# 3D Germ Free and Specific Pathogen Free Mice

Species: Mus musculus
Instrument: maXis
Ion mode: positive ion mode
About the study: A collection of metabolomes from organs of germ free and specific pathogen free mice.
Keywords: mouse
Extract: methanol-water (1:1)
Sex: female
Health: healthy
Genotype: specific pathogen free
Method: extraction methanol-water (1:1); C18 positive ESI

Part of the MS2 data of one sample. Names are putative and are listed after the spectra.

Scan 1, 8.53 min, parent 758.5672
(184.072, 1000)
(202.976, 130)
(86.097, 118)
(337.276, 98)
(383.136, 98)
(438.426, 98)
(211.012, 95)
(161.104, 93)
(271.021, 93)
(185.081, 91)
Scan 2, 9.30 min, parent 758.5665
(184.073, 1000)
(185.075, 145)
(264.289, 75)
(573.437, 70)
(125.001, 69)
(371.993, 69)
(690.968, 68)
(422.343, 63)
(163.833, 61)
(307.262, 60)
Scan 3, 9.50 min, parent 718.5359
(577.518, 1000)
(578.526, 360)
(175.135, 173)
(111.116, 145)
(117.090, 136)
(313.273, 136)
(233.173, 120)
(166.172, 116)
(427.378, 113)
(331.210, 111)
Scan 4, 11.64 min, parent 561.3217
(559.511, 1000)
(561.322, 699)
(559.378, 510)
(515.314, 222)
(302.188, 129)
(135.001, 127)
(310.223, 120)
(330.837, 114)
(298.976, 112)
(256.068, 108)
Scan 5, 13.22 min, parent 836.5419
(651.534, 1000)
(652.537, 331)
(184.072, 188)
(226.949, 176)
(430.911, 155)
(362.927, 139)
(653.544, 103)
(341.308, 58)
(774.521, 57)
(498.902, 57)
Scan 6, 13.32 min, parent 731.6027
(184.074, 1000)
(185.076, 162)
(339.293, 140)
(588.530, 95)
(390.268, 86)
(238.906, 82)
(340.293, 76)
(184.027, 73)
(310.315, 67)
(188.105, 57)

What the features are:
1 (758.5672): Level 3: PC 34:2 | C42H80NO8P | [M+H]+.
Assigned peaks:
  185.081 C9H13O4+
  184.072 C5H15NO4P+
  86.097 C5H12N+
2 (758.5665): PC 34:2, C42H80NO8P, [M+H]+; phosphatidylcholine by its class-specific fragments.
Assigned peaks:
  307.262 C20H35O2+
  184.073 C5H15NO4P+
3 (718.5359): Composition C39H77NO8P+; not identified further. Likely class: Glycerophospholipids. Estimated probability 0.99.
Assigned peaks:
  578.526 C33H73NO4P+
  577.518 C37H69O4+
  427.378 C26H51O4+
  313.273 C19H37O3+
  175.135 C12H17N+•
4 (561.3217): Unassigned.
5 (836.5419): phosphatidylserine; PS 40:6; C46H78NO10P; [M+H]+.
6 (731.6027): sphingomyelin; SM 36:1;O2; C41H83N2O6P; [M+H]+.
Assigned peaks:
  184.074 C5H15NO4P+
